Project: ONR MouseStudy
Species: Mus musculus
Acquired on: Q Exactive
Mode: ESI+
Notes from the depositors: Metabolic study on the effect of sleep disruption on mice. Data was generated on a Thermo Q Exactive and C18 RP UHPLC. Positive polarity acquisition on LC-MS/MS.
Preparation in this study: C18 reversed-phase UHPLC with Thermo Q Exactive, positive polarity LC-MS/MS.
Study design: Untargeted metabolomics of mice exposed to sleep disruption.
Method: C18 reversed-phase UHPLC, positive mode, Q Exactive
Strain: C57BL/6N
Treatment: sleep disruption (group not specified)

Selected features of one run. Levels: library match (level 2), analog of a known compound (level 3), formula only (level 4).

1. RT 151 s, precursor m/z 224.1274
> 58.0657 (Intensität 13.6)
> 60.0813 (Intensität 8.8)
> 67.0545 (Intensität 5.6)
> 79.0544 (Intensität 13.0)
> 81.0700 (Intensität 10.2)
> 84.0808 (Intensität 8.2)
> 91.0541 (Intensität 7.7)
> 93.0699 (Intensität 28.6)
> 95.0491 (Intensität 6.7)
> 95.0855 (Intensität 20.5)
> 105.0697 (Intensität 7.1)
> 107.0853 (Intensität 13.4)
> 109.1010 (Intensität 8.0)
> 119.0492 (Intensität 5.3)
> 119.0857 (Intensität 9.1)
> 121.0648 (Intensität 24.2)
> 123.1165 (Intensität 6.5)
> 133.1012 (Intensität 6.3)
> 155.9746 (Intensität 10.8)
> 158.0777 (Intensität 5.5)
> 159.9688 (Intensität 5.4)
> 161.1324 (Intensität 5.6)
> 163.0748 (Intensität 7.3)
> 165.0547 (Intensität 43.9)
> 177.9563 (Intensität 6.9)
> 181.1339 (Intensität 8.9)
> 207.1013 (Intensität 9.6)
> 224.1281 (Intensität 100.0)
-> Composition C12H18NO3+; not identified further. (p = 0.99).
Peak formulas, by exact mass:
224.1281 C12H18NO3+ precursor
207.1013 C12H15O3+ (loss of NH3)
165.0547 C9H9O3+ (loss of C3H9N)
163.0748 C10H11O2+ (loss of C2H7NO)
133.1012 C10H13+ (loss of C2H5NO3)
123.1165 C9H15+
121.0648 C8H9O+
119.0857 C9H11+
119.0492 C8H7O+
109.1010 C8H13+
107.0853 C8H11+
105.0697 C8H9+
95.0855 C7H11+
95.0491 C6H7O+
93.0699 C7H9+
91.0541 C7H7+
84.0808 C5H10N+
81.0700 C6H9+
79.0544 C6H7+
67.0545 C5H7+
60.0813 C3H10N+
58.0657 C3H8N+

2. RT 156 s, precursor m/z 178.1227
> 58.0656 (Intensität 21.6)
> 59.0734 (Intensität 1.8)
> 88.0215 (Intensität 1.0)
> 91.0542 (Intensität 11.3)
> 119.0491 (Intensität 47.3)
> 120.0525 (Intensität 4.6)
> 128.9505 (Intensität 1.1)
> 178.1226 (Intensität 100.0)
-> Composition C11H16NO+; not identified further. Class: Benzene and substituted derivatives. (p = 1.00).
Peak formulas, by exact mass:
178.1226 C11H16NO+ precursor
119.0491 C8H7O+ (loss of C3H9N)
91.0542 C7H7+ (loss of C4H9NO)
58.0656 C3H8N+
Chance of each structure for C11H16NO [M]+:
(3-formylphenyl)methyl-trimethylazanium, C[N+](C)(C)Cc1cccc(C=O)c1, p=34%
(2-formylphenyl)methyl-trimethylazanium, C[N+](C)(C)Cc1ccccc1C=O, p=27%
trimethyl(phenacyl)azanium, C[N+](C)(C)CC(=O)c1ccccc1, p=16%
(4-formylphenyl)methyl-trimethylazanium, C[N+](C)(C)Cc1ccc(C=O)cc1, p=4%
none of these, p=19%

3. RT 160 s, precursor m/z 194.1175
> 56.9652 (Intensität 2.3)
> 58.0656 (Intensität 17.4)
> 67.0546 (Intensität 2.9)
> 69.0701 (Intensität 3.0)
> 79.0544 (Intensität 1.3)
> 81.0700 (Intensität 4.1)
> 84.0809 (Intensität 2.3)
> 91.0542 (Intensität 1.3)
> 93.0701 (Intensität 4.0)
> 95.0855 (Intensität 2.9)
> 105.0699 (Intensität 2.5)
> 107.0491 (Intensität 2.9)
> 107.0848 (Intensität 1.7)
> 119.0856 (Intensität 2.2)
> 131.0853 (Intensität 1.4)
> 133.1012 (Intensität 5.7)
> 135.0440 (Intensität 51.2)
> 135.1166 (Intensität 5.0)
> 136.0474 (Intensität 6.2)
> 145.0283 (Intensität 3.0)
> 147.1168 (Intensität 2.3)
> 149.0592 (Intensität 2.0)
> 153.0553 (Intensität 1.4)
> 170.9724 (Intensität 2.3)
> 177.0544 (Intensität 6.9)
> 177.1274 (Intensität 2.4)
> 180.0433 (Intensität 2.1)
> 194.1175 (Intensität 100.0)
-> Composition C11H16NO2+; not identified further. (p = 1.00).
Peak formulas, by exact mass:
194.1175 C11H16NO2+ precursor
135.1166 C10H15+ (loss of CHNO2)
135.0440 C8H7O2+ (loss of C3H9N)
133.1012 C10H13+ (loss of CH3NO2)
119.0856 C9H11+ (loss of C2H5NO2)
107.0491 C7H7O+ (loss of C4H9NO)
105.0699 C8H9+ (loss of C3H7NO2)
95.0855 C7H11+ (loss of C4H5NO2)
93.0701 C7H9+
84.0809 C5H10N+
81.0700 C6H9+
69.0701 C5H9+
67.0546 C5H7+
58.0656 C3H8N+
Chance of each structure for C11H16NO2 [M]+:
(4-carboxyphenyl)methyl-trimethylazanium, C[N+](C)(C)Cc1ccc(C(=O)O)cc1, p=30%
none of these, p=70%

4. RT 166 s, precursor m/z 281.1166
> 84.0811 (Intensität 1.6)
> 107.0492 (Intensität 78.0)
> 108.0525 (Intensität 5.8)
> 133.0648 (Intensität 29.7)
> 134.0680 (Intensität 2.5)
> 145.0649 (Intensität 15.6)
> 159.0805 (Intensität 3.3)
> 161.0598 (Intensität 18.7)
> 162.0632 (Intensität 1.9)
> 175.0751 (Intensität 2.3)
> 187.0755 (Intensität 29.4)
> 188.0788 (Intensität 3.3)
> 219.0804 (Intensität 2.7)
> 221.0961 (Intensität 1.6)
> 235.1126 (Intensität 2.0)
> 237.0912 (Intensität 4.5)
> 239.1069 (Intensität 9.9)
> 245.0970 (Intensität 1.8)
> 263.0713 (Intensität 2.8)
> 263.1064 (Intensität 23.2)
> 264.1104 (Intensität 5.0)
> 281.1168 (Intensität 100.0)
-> Composition C18H17O3+; not identified further. (p = 1.00).
Peak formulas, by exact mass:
281.1168 C18H17O3+ precursor
263.1064 C18H15O2+ (loss of H2O)
239.1069 C16H15O2+ (loss of C2H2O)
237.0912 C16H13O2+ (loss of C2H4O)
187.0755 C12H11O2+ (loss of C6H6O)
161.0598 C10H9O2+
159.0805 C11H11O+
145.0649 C10H9O+
133.0648 C9H9O+
107.0492 C7H7O+

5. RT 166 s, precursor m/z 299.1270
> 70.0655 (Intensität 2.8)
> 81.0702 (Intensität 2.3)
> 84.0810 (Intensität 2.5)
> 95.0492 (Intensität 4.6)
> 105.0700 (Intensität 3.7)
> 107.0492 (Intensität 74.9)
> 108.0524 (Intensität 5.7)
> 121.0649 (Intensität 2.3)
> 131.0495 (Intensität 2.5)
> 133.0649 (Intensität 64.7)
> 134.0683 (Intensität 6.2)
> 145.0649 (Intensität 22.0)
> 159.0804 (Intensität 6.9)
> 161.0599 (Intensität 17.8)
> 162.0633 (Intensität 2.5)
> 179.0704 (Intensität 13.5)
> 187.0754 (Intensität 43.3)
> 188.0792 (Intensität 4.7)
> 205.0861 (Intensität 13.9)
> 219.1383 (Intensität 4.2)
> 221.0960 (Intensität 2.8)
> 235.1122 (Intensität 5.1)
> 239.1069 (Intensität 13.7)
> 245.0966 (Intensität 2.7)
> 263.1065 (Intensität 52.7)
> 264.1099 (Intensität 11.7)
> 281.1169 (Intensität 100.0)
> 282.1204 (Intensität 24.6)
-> Putatively Enterolactone (C18H18O4, [M+H]+): O=C1OCC(Cc2cccc(O)c2)C1Cc1cccc(O)c1.
Peak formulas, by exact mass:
281.1169 C18H17O3+ (loss of H2O)
263.1065 C18H15O2+ (loss of 2 H2O)
239.1069 C16H15O2+ (loss of C2H4O2)
235.1122 C17H15O+ (loss of CH2O2 + H2O)
205.0861 C12H13O3+ (loss of C6H6O)
187.0754 C12H11O2+
179.0704 C10H11O3+
161.0599 C10H9O2+
159.0804 C11H11O+
145.0649 C10H9O+
133.0649 C9H9O+
107.0492 C7H7O+
